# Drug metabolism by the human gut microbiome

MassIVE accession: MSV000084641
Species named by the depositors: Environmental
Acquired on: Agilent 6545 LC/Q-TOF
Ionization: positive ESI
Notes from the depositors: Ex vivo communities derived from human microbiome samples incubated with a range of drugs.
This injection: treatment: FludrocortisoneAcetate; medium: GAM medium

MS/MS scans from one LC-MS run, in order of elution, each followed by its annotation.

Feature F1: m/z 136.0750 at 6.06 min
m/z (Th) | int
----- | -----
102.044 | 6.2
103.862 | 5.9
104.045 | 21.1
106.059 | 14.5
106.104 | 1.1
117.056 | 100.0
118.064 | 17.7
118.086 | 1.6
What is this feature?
Composition C8H10NO+; not identified further. Estimated probability 1.00.
Assigned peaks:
118.064 = C8H8N+ (loss of H2O)

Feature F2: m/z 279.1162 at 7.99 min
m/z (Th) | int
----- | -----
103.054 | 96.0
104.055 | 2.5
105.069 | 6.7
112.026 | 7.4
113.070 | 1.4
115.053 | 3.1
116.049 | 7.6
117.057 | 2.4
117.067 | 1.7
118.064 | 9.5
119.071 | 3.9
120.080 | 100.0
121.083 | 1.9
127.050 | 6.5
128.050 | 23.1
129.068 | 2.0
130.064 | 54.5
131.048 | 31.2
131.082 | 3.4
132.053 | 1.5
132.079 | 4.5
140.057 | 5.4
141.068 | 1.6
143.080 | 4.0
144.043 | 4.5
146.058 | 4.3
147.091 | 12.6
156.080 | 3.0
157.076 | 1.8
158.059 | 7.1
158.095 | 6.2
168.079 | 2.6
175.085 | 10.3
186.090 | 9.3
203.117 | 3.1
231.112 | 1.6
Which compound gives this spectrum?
Likely formula C14H18N2O2S ([M+H]+, ion C14H19N2O2S+). Estimated probability 0.93.
Ranked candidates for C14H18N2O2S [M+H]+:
3-benzyl-6-(2-methylsulfanylethyl)piperazine-2,5-dione, CSCCC1NC(=O)C(Cc2ccccc2)NC1=O (in silico): 21%
none of these: 79%
Assigned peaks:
103.054 = C8H7+
105.069 = C8H9+
116.049 = C8H6N+
118.064 = C8H8N+
120.080 = C8H10N+
127.050 = C5H7N2O2+
128.050 = C9H6N+
130.064 = C9H8N+
131.048 = C9H7O+
132.079 = C9H10N+
143.080 = C6H11N2O2+
144.043 = C9H6NO+
146.058 = C9H8NO+
147.091 = C9H11N2+
158.059 = C10H8NO+
158.095 = C11H12N+
175.085 = C10H11N2O+
186.090 = C12H12NO+ (loss of C2H7NOS)

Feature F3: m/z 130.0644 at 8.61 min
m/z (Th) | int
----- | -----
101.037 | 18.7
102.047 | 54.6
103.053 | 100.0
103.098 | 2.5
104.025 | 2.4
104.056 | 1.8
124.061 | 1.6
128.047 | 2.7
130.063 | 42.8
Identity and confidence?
Composition C9H8N+; not identified further. Estimated probability 0.98.
Assigned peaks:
103.053 = C8H7+ (loss of HCN)
130.063 = precursor

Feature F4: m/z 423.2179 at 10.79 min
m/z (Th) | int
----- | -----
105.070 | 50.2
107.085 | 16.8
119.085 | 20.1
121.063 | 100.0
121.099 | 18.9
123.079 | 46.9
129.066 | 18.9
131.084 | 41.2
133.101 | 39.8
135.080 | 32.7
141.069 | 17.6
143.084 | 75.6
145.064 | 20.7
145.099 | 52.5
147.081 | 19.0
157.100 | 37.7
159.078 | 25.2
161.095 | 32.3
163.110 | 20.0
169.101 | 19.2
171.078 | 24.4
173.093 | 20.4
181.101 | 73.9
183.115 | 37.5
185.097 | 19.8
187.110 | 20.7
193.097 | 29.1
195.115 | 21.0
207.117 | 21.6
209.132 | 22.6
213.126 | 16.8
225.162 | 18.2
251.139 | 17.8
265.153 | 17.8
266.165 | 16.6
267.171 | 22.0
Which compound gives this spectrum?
[M+H]+ of C23H31FO6. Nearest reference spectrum Fludrocortisone acetate, CC(=O)OCC(=O)C1(O)CCC2C3CCC4=CC(=O)CCC4(C)C3(F)C(O)CC21C; the fit is partial, so an isomer is as likely. Compound class: Lipids and lipid-like molecules / Steroids and steroid derivatives.
Assigned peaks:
107.085 = C8H11+
121.063 = C8H9O+
123.079 = C8H11O+
131.084 = C10H11+
143.084 = C11H11+
145.099 = C11H13+
171.078 = C12H11O+
183.115 = C14H15+
195.115 = C15H15+

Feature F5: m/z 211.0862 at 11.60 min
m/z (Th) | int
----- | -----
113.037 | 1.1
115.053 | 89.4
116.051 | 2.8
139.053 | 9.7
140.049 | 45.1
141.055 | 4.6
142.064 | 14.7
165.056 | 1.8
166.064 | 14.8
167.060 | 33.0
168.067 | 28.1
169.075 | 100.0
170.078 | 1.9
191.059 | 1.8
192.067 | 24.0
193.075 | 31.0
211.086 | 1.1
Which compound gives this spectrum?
Likely formula C13H10N2O ([M+H]+, ion C13H11N2O+). Estimated probability 0.89.
Assigned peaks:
115.053 = C9H7+ (loss of C4H4N2O)
139.053 = C11H7+ (loss of C2H4N2O)
140.049 = C10H6N+ (loss of C3H5NO)
142.064 = C10H8N+ (loss of C3H3NO)
166.064 = C12H8N+ (loss of CH3NO)
167.060 = C11H7N2+ (loss of C2H4O)
169.075 = C11H9N2+ (loss of C2H2O)
193.075 = C13H9N2+ (loss of H2O)
211.086 = precursor

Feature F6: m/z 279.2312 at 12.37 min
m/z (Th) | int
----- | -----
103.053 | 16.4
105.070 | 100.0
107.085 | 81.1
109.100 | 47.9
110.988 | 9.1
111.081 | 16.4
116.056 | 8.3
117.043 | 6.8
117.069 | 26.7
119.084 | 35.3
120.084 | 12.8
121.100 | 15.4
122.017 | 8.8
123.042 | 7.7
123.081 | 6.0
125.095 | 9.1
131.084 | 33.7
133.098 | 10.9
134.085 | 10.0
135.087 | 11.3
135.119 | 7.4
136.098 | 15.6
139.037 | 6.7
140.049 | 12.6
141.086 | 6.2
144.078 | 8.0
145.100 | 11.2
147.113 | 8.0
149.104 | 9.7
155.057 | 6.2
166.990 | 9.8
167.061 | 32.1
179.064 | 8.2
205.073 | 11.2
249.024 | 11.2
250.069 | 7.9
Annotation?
Composition C18H31O2+; not identified further. Estimated probability 1.00.
Assigned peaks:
103.053 = C8H7+
105.070 = C8H9+
107.085 = C8H11+
109.100 = C8H13+
111.081 = C7H11O+
117.069 = C9H9+
121.100 = C9H13+
123.081 = C8H11O+
125.095 = C8H13O+
131.084 = C10H11+
145.100 = C11H13+
